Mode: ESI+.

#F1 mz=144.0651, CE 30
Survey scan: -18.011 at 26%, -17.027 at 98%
144.065; 70 = precursor | 127.039; 32 = C6H7O3+ loss of NH3 | 102.055; 20 = C4H8NO2+ loss of C2H2O | 99.044; 100 = C5H7O2+ loss of CH3NO | 98.060; 75 = C5H8NO+ loss of CH2O2 | 84.045; 18 = C4H6NO+ loss of C2H4O2 | 74.061; 28 = C3H8NO+ loss of C3H2O2 | 71.050; 22 = C4H7O+ loss of C2H3NO2 | 70.066; 13 = C4H8N+ loss of C2H2O3 | 56.051; 28 = C3H6N+ loss of C3H4O3
Annotation?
Composition C6H10NO3+; not identified further. Estimated probability 0.95. It comes off at 120 s.

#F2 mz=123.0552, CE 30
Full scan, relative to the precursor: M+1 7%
123.056; 100 = precursor | 106.029; 1 = C6H4NO+ loss of NH3 | 96.045; 2 = C5H6NO+ loss of HCN | 80.050; 9 = C5H6N+ loss of HNCO
Best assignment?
[M+H]+ of C6H6N2O: Nicotinamide, NC(=O)c1cccnc1. Estimated probability 0.91. It comes off at 120 s.
Structure candidates for C6H6N2O [M+H]+, most likely first: Nicotinamide, NC(=O)c1cccnc1 (0.91); none of these (0.09)

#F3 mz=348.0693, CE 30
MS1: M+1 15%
348.070; 3 = precursor | 192.034; 10 | 174.022; 3 | 156.011; 6 | 152.057; 14 | 137.066; 3 | 136.062; 100 = C5H6N5+ | 129.066; 3 | 97.029; 4 = C5H5O2+ | 72.082; 4
What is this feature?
Level 3: C10H14N5O7P | [M+H]+ | adenosine 5'-monophosphate or isomer | Nc1ncnc2c1ncn2C1OC(COP(=O)(O)O)C(O)C1O Alternative with the same formula: 3'-AMP (Nc1ncnc2c1ncn2C1OC(CO)C(OP(=O)(O)O)C1O). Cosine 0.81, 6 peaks. It comes off at 121 s.

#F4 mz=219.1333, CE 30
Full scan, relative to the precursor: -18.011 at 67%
141.001; 1 | 102.056; 2 | 87.100; 2 | 86.097; 100 = C5H12N+ | 69.071; 3
What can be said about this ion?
C9H19N2O4+; most likely C9H18N2O4 as [M+H]+. No structure assigned. Estimated probability 1.00. It comes off at 121 s.
Structure candidates for C9H18N2O4 [M+H]+, most likely first: isoleucylserine, CCC(C)C(N)C(=O)NC(CO)C(=O)O (0.17); none of these (0.83)

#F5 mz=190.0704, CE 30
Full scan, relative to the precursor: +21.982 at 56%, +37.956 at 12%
172.059; 3 | 148.061; 22 = C5H10NO4+ loss of C2H2O | 144.065; 5 = C6H10NO3+ loss of CH2O2 | 131.054; 3 | 130.051; 100 = C5H8NO3+ (*CC(N=C(C)O)C(=O)O) | 102.055; 14 = C4H8NO2+ loss of C3H4O3 | 84.045; 14 = C4H6NO+
Best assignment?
C7H11NO5, seen as [M+H]+. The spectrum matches N-acetyl-dl-glutamic acid, O=C(O)C(CCC(=O)O)N=C(C)O (MSI level 2). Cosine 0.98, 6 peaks. It comes off at 121 s.

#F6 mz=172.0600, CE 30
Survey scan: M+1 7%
144.065; 3 | 131.054; 2 | 130.051; 100 = C5H8NO3+ loss of C2H2O | 102.055; 20 = C4H8NO2+ loss of C3H2O2 | 89.072; 10 | 84.045; 25 = C4H6NO+ loss of C3H4O3 | 72.045; 4
What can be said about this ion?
Composition C7H10NO4+; not identified further. Possibly formed in the source. Estimated probability 1.00. It comes off at 123 s.

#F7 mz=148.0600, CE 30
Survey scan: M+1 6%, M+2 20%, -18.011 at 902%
148.061; 15 = precursor | 130.051; 43 = C5H8NO3+ loss of H2O | 120.081; 5 | 102.055; 46 = C4H8NO2+ loss of CH2O2 | 84.045; 100 = C4H6NO+ loss of CH2O2 + H2O | 82.959; 3
Annotation?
Composition C5H10NO4+; not identified further. Possibly formed in the source. Estimated probability 1.00. It comes off at 124 s.

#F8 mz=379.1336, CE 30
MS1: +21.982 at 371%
245.058; 20 | 190.072; 19 = C7H12NO5+ | 179.049; 22 = C13H7O+ | 172.059; 32 | 170.027; 23 | 162.021; 29 | 156.066; 52 = C7H10NO3+ | 148.061; 20 = C5H10NO4+ | 130.051; 100 = C5H8NO3+ | 76.022; 30
What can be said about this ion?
Composition C14H23N2O10+; not identified further. Estimated probability 0.96. It comes off at 125 s.

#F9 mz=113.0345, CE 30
113.035; 100 = precursor | 96.008; 16 = C4H2NO2+ loss of NH3 | 95.025; 3 = C4H3N2O+ loss of H2O | 86.072; 1 | 82.030; 1 | 70.030; 27 = C3H4NO+ loss of HNCO | 68.050; 2 | 67.055; 1
What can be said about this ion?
Composition C4H5N2O2+; not identified further. Estimated probability 1.00. It comes off at 125 s.

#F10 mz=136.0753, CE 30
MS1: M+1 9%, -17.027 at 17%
136.076; 100 = precursor | 120.052; 3 | 119.049; 62 = C8H7O+ loss of NH3 | 118.065; 4 = C8H8N+ loss of H2O | 109.066; 2 | 107.050; 2 | 94.066; 1 | 92.058; 3 | 91.055; 83 = C7H7+ loss of CH3NO | 90.948; 1
Identity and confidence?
Composition C8H10NO+; not identified further. Possibly formed in the source. Estimated probability 1.00. It comes off at 127 s.

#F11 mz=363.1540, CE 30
245.058; 6 | 186.076; 17 | 182.082; 83 = C9H12NO3+ | 179.049; 13 = C13H7O+ | 165.054; 100 = C9H9O3+ | 162.022; 22 | 140.071; 24 = C7H10NO2+ | 136.076; 69 = C8H10NO+ | 123.044; 5 = C7H7O2+ | 76.022; 18
Which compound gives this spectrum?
Composition C18H23N2O6+; not identified further. Estimated probability 1.00. It comes off at 128 s.

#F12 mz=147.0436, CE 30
147.045; 47 = precursor | 130.049; 5 | 120.052; 3 | 119.050; 100 = C8H7O+ loss of CO | 103.055; 5 = C8H7+ loss of CO2 | 102.055; 3 | 91.055; 10 = C7H7+ loss of C2O2 | 84.046; 5 | 81.034; 1
Identity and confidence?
Composition C9H7O2+; not identified further. Possibly formed in the source. Estimated probability 1.00. It comes off at 128 s.

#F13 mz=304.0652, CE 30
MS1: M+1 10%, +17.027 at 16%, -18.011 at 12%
240.049; 20 | 232.111; 21 | 222.040; 18 = C10H8NO5+ loss of CH6O4 | 212.056; 100 = C9H10NO5+ loss of C2H4O4 | 194.046; 57 = C9H8NO4+ | 174.040; 16 = C6H8NO5+ | 156.150; 12 | 102.055; 19 = C4H8NO2+ | 85.029; 14 = C4H5O2+ | 84.045; 46 = C4H6NO+
What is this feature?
Composition C11H14NO9+; not identified further. Class: Carboxylic acids and derivatives. Estimated probability 1.00. It comes off at 130 s.
Structure candidates, most likely first: O=C(O)CCC(C(=O)O)N1C(=O)CC(O)(CC(=O)O)C1=O as [M+H]+ (0.17); O=C(O)CCC(NC(=O)CC(O)(CC(=O)O)C(=O)O)C(=O)O as [M+H-H2O]+ (0.07); none of these (0.76)

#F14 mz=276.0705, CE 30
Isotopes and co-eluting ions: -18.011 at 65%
212.056; 21 = C9H10NO5+ loss of CH2O2 + H2O | 194.046; 14 = C9H8NO4+ loss of CH6O4 | 174.039; 18 = C6H8NO5+ | 156.030; 21 = C6H6NO4+ | 138.019; 8 = C6H4NO3+ | 129.019; 8 = C5H5O4+ | 128.035; 6 = C5H6NO3+ | 102.055; 44 = C4H8NO2+ | 85.029; 19 = C4H5O2+ | 84.045; 100 = C4H6NO+
Best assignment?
Composition C10H14NO8+; not identified further. Class: Carboxylic acids and derivatives. Estimated probability 1.00. It comes off at 131 s.

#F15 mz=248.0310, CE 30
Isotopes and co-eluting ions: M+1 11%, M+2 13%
248.032; 31 = precursor | 230.022; 2 = C8H9NO5P+ loss of H2O | 220.036; 2 | 168.065; 4 = C8H10NO3+ (*OCc1cnc(C)c(O)c1C=O) | 151.059; 3 | 150.055; 100 = C8H8NO2+ (*Cc1cnc(C)c(O)c1C=O) | 122.061; 5 = C7H8NO+ | 106.065; 1 = C7H8N+ | 94.066; 2 = C6H8N+ | 86.097; 2
Best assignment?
Level 2: Pyridoxal 5'-phosphate | C8H10NO6P | [M+H]+ | Cc1ncc(COP(=O)(O)O)c(C=O)c1O. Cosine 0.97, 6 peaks. It comes off at 132 s.

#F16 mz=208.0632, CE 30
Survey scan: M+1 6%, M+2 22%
208.063; 17 = precursor | 191.038; 20 = C7H11O4S+ loss of NH3 | 162.059; 100 = C6H12NO2S+ loss of CH2O2 | 148.043; 72 = C5H10NO2S+ loss of C2H4O2 | 119.016; 66 = C4H7O2S+ loss of C3H7NO2 | 105.001; 9 = C3H5O2S+ | 104.071; 35 = C4H10NO2+ | 102.037; 17 = C4H8NS+ | 86.990; 10 = C3H3OS+ | 76.022; 9 = C2H6NS+
What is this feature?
Composition C7H14NO4S+; not identified further. Class: Carboxylic acids and derivatives. Estimated probability 1.00. It comes off at 135 s.

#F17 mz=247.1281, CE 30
229.118; 3 | 228.135; 9 | 183.114; 7 = C9H15N2O2+ loss of CH2O2 + H2O | 150.055; 34 = C8H8NO2+ loss of C2H11NO3 | 118.087; 4 = C5H12NO2+ | 101.072; 2 | 87.100; 3 | 86.097; 100 = C5H12N+ | 83.061; 2 | 69.071; 4
Best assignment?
C10H19N2O5+; most likely C10H18N2O5 as [M+H]+. No structure assigned. Estimated probability 0.92. It comes off at 136 s.
Structure candidates for C10H18N2O5 [M+H]+, most likely first: Ile-Asp, CCC(C)C(N)C(=O)NC(CC(=O)O)C(=O)O (0.14); Leu-Asp, CC(C)CC(N)C(=O)NC(CC(=O)O)C(=O)O (0.12); Asp-Ile, CCC(C)C(NC(=O)C(N)CC(=O)O)C(=O)O (0.03); none of these (0.71)

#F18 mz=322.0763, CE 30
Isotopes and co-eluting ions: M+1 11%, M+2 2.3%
258.063; 30 | 240.050; 55 | 222.040; 29 = C10H8NO5+ | 212.056; 100 = C9H10NO5+ | 194.046; 46 = C9H8NO4+ | 176.038; 51 | 174.039; 20 = C6H8NO5+ | 130.049; 36 = C5H8NO3+ | 102.055; 22 = C4H8NO2+ | 84.045; 66 = C4H6NO+
Which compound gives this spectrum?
C11H16NO10+; most likely C11H15NO10 as [M+H]+. No structure assigned. Estimated probability 0.98. It comes off at 136 s.
Structure candidates for C11H15NO10 [M+H]+, most likely first: O=C(O)CCC(NC(=O)CC(O)(CC(=O)O)C(=O)O)C(=O)O (0.30); O=C(O)CCC(NC(=O)C(O)(CC(=O)O)CC(=O)O)C(=O)O (0.23); NC(CCC(=O)O)C(=O)OC(CC(=O)O)(CC(=O)O)C(=O)O (0.05); none of these (0.42)

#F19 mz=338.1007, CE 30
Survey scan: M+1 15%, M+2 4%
274.105; 4 = C10H16N3O6+ loss of CH4OS | 256.092; 6 | 209.060; 4 = C6H13N2O4S+ | 199.071; 15 = C8H11N2O4+ | 181.061; 4 = C8H9N2O3+ | 145.061; 100 = C5H9N2O3+ | 130.049; 10 = C5H8NO3+ | 127.050; 9 = C5H7N2O2+ | 106.032; 6 = C3H8NOS+ | 99.055; 15 = C4H7N2O+
Best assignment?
C11H20N3O7S+; most likely C11H19N3O7S as [M+H]+. No structure assigned. Estimated probability 1.00. It comes off at 137 s.

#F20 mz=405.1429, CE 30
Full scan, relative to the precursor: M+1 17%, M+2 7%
405.141; 34 = precursor | 330.114; 11 | 308.089; 33 = C13H14N3O6+ loss of C2H11NOS | 233.059; 35 = C8H13N2O4S+ | 227.102; 18 | 179.049; 59 | 162.022; 14 | 97.029; 65 = C5H5O2+ | 76.022; 6 = C2H6NS+ | 70.066; 100 = C4H8N+
Identity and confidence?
C15H25N4O7S+; most likely C15H24N4O7S as [M+H]+. No structure assigned. Estimated probability 0.97. It comes off at 137 s.
Structure candidates for C15H24N4O7S [M+H]+, most likely first: O=C(O)CNC(=O)C(CS)NC(=O)CCC(NC(=O)C1CCCN1)C(=O)O (in silico) (0.22); none of these (0.78)

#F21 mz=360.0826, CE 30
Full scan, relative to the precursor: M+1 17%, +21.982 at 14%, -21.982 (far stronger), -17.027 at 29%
297.089; 5 | 296.086; 100 = C10H15N3NaO6+ loss of CH4OS | 279.059; 9 | 278.077; 25 | 251.064; 9 = C9H12N2NaO5+ | 232.111; 5 | 203.043; 3 | 195.075; 3 | 167.043; 29 = C5H8N2NaO3+ | 152.032; 12 = C5H7NNaO3+
Identity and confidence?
C11H19N3NaO7S+; most likely C11H19N3O7S as [M+Na]+. No structure assigned. Class: Carboxylic acids and derivatives. Estimated probability 0.94. It comes off at 137 s.
Structure candidates for C11H19N3O7S [M+Na]+, most likely first: CS(=O)CC(NC(=O)CCC(N)C(=O)O)C(=O)NCC(=O)O (0.17); none of these (0.83)

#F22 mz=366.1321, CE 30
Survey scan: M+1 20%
301.041; 10 | 291.067; 19 | 245.057; 17 | 237.027; 23 | 188.092; 31 = C8H14NO4+ | 179.049; 16 | 170.081; 100 = C8H12NO3+ | 162.022; 24 | 84.045; 15 = C4H6NO+ | 76.022; 10 = C2H6NS+
What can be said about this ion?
C13H23N3O7S, [M+H]+: CC(O)CNC(CCC(=O)NC(CS)C(=O)NCC(=O)O)C(=O)O or an isomer (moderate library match). Alternative with the same formula: CC(CO)NC(CCC(=O)NC(CS)C(=O)NCC(=O)O)C(=O)O. It comes off at 138 s.

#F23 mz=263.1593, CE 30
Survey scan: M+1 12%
176.038; 1 | 173.948; 4 | 158.027; 3 | 143.974; 1 | 133.105; 2 | 132.102; 88 = C6H14NO2+ | 90.056; 2 | 87.100; 2 | 86.097; 100 = C5H12N+ | 69.071; 2
Annotation?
Tentative composition C11H23N2O5+. Class: Carboxylic acids and derivatives. Estimated probability 0.88. It comes off at 141 s.

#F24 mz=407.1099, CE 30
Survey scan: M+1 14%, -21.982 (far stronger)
407.112; 100 = precursor | 363.092; 8 | 362.090; 77 = C13H17N5NaO4S+ loss of CH3NO | 272.058; 13 = C10H11N5NaOS+ | 254.045; 2 | 158.043; 46 | 157.018; 2 | 156.009; 7 | 136.062; 2 = C5H6N5+ protonated adenine | 86.097; 2
Identity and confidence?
Putatively S-adenosylhomocysteine (C14H20N6O5S, [M+Na]+): Nc1ncnc2c1ncn2C1OC(CSCCC(N)C(=O)O)C(O)C1O. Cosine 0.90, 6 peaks. It comes off at 143 s.

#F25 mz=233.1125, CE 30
198.077; 44 = C9H12NO4+ loss of H2O + NH3 | 188.021; 35 | 187.108; 97 = C8H15N2O3+ loss of CH2O2 | 173.092; 34 = C7H13N2O3+ loss of C2H4O2 | 152.071; 50 = C8H10NO2+ loss of CH7NO3 | 118.087; 91 = C5H12NO2+ | 88.040; 46 = C3H6NO2+ | 86.097; 100 = C5H12N+ | 84.961; 54 | 72.082; 55 = C4H10N+
Best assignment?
C9H17N2O5+; most likely C9H16N2O5 as [M+H]+. No structure assigned. Estimated probability 0.95. It comes off at 146 s.
Structure candidates for C9H16N2O5 [M+H]+, most likely first: Aspartyl-Valine, CC(C)C(NC(=O)C(N)CC(=O)O)C(=O)O (0.18); none of these (0.82)

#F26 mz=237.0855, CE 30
237.089; 5 = precursor | 173.092; 17 | 166.054; 15 | 149.027; 5 | 146.060; 100 = C9H8NO+ loss of C2H5NO3 | 136.062; 7 | 130.051; 4 = C5H8NO3+ | 128.070; 7 = C6H10NO2+ | 74.024; 6 = C2H4NO2+ | 70.066; 6 = C4H8N+
What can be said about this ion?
Composition C11H13N2O4+; not identified further. Estimated probability 0.99. It comes off at 146 s.
Structure candidates for C11H12N2O4 [M+H]+, most likely first: 3-(3-hydroxy-2-oxo-2,3-dihydro-1H-indol-3-yl)-alanine, NC(CC1(O)C(=O)Nc2ccccc21)C(=O)O (0.34); O=C(O)C(Cc1c[nH]c2ccc(O)cc12)NO (0.06); Formylkynurenine, NC(CC(=O)c1ccccc1NC=O)C(=O)O (0.04); none of these (0.56)

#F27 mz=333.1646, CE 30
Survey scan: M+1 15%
319.154; 4 | 301.141; 3 | 206.071; 2 | 202.070; 4 | 184.060; 3 | 156.065; 16 | 133.105; 4 | 132.102; 100 = C6H14NO2+ | 86.097; 74 = C5H12N+ | 84.045; 2
What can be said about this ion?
C14H25N2O7+; most likely C14H24N2O7 as [M+H]+. No structure assigned. Class: Carboxylic acids and derivatives. Estimated probability 0.99. It comes off at 152 s.

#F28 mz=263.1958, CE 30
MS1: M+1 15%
176.036; 1 | 158.027; 2 | 133.105; 2 | 132.102; 100 = C6H14NO2+ | 87.100; 2 | 86.097; 94 = C5H12N+ | 55.935; 1
Which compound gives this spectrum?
Composition C12H27N2O4+; not identified further. Class: Carboxylic acids and derivatives. Estimated probability 1.00. It comes off at 153 s.

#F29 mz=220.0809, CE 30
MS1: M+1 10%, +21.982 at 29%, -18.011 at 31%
184.060; 26 = C8H10NO4+ loss of 2 H2O | 174.076; 10 = C7H12NO4+ loss of CH2O2 | 157.049; 4 = C7H9O4+ loss of CH5NO2 | 148.060; 8 | 130.051; 100 = C5H8NO3+ loss of C3H6O3 | 102.055; 14 = C4H8NO2+ | 90.056; 11 = C3H8NO2+ | 86.033; 7 | 85.029; 14 = C4H5O2+ | 84.045; 17 = C4H6NO+
What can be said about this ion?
C8H14NO6+; most likely C8H13NO6 as [M+H]+. No structure assigned. Class: Carboxylic acids and derivatives. Estimated probability 0.99. It comes off at 153 s.
Structure candidates for C8H13NO6 [M+H]+, most likely first: N-lactoylglutamic acid, CC(O)C(=O)NC(CCC(=O)O)C(=O)O (0.49); none of these (0.51)

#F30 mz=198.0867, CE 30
198.087; 53 = precursor | 181.080; 3 | 180.076; 54 | 156.078; 4 | 140.144; 9 | 139.069; 3 | 138.067; 100 = C6H8N3O+ loss of C2H4O2 | 96.056; 2 | 74.097; 3 | 58.066; 8 = C3H8N+
Best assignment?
C8H12N3O3+; most likely C8H11N3O3 as [M+H]+. No structure assigned. Estimated probability 0.98. It comes off at 153 s.
Structure candidates for C8H11N3O3 [M+H]+, most likely first: 3-(2-acetamido-1H-imidazol-5-yl)propanoic acid, CC(=O)Nc1ncc(CCC(=O)O)[nH]1 (0.49); none of these (0.51)

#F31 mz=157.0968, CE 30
157.098; 4 = precursor | 140.070; 4 = C7H10NO2+ loss of NH3 | 139.075; 3 | 128.071; 4 | 125.071; 100 = C6H9N2O+ loss of CH4O | 108.044; 13 = C6H6NO+ loss of CH7NO | 97.066; 3 | 84.045; 9 = C4H6NO+ loss of C3H7NO | 82.066; 10 = C5H8N+ loss of C2H5NO2 | 71.050; 3
Best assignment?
C7H13N2O2+; most likely C7H12N2O2 as [M+H]+. No structure assigned. Estimated probability 0.86. It comes off at 155 s.

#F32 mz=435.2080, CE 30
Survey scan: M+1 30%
232.131; 17 | 215.102; 36 | 204.087; 17 = C8H14NO5+ | 198.076; 30 = C9H12NO4+ | 186.123; 10 = C8H16N3O2+ | 173.092; 18 | 138.056; 7 = C7H8NO2+ | 126.055; 100 = C6H8NO2+ | 84.045; 14 = C4H6NO+ | 71.086; 7 = C5H11+
Best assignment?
C17H31N4O9+; most likely C17H30N4O9 as [M+H]+. No structure assigned. Estimated probability 0.98. It comes off at 155 s.
Structure candidates for C17H30N4O9 [M+H]+, most likely first: CC(=O)NC1C(NC(=O)CC(N)C(=O)NC(C(=O)O)C(C)C)OC(CO)C(O)C1O (in silico) (0.19); none of these (0.81)

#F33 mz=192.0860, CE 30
177.956; 11 | 174.076; 30 = C7H12NO4+ loss of H2O | 146.080; 51 | 120.066; 75 = C4H10NO3+ loss of C3H4O2 | 102.055; 45 = C4H8NO2+ loss of C3H6O3 | 93.037; 12 | 84.045; 11 = C4H6NO+ | 74.061; 100 = C3H8NO+ | 57.071; 15 = C4H9+ | 56.050; 13 = C3H6N+
What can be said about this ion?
C7H14NO5+; most likely C7H13NO5 as [M+H]+. No structure assigned. Estimated probability 0.99. It comes off at 155 s.
Structure candidates for C7H13NO5 [M+H]+, most likely first: N-lactoylthreonine, CC(O)C(=O)NC(C(=O)O)C(C)O (0.17); none of these (0.83)

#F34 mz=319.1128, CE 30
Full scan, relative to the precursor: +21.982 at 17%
302.140; 4 | 259.092; 5 | 214.071; 34 | 196.061; 9 = C9H10NO4+ | 172.059; 12 | 168.065; 11 = C8H10NO3+ | 148.060; 29 | 130.051; 100 = C5H8NO3+ | 102.055; 37 = C4H8NO2+ | 84.045; 14 = C4H6NO+
Annotation?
C12H19N2O8+; most likely C12H18N2O8 as [M+H]+. No structure assigned. Estimated probability 0.98. It comes off at 163 s.
Structure candidates for C12H18N2O8 [M+H]+, most likely first: CC(=O)NC(CCC(=O)NC(CCC(=O)O)C(=O)O)C(=O)O (in silico) (0.19); CC(=O)NC(CCC(=O)O)C(=O)NC(CCC(=O)O)C(=O)O (0.04); none of these (0.77)

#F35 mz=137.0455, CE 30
137.046; 100 = precursor | 119.036; 2 = C5H3N4+ loss of H2O | 110.036; 2 = C4H4N3O+ loss of HCN | 94.040; 2 = C4H4N3+ loss of HNCO | 91.055; 1 | 69.885; 1
Annotation?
Composition C5H5N4O+; not identified further. Estimated probability 1.00. It comes off at 175 s.

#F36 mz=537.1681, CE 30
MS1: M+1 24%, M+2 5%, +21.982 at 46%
268.105; 3 | 138.051; 2 | 137.046; 100 = C5H5N4O+ | 136.062; 6 = C5H6N5+
Best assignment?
Composition C20H25N8O10+; not identified further. Estimated probability 0.91. It comes off at 177 s.
Structure candidates for C10H12N4O5 [2M+H]+, most likely first: Inosine, O=c1nc[nH]c2c1ncn2C1OC(CO)C(O)C1O (0.30); none of these (0.70)

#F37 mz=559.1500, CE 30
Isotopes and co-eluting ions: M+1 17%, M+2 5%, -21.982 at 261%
292.073; 2 | 291.072; 37 | 160.031; 2 | 159.028; 100 = C5H4N4NaO+ | 136.062; 2 | 112.051; 1
Identity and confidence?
Composition C20H24N8NaO10+; not identified further. Estimated probability 0.99. It comes off at 177 s.
Structure candidates for C10H12N4O5 [2M+Na]+, most likely first: Inosine, O=c1nc[nH]c2c1ncn2C1OC(CO)C(O)C1O (0.30); none of these (0.70)

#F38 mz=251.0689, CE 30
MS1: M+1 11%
233.059; 6 = C8H13N2O4S+ loss of H2O | 179.049; 4 | 176.038; 15 = C6H10NO3S+ loss of C2H5NO2 | 162.022; 5 = C5H8NO3S+ loss of C3H7NO2 | 148.043; 100 = C5H10NO2S+ | 136.062; 3 | 130.033; 14 = C5H8NOS+ | 98.984; 24 | 84.045; 3 | 76.022; 34 = C2H6NS+
What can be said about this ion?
C8H15N2O5S+; most likely C8H14N2O5S as [M+H]+. No structure assigned. Class: Carboxylic acids and derivatives. Estimated probability 1.00. It comes off at 180 s.
Structure candidates for C8H14N2O5S [M+H]+, most likely first: CC(O)C(=O)NC(CS)C(=O)NCC(=O)O (in silico) (0.21); none of these (0.79)

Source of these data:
Organism or sample type: Homo sapiens
Acquired on: Agilent 6545 QTOF
Sample: material: breast cancer cells; extract: 80% methanol; genotype: control (empty vector); strain: MDA-MB-231; chromatography: Reversed phase; Agilent InfityLab Poroshell 120 SB-C18 (100 x 2.1mm, 2.7um)
Study: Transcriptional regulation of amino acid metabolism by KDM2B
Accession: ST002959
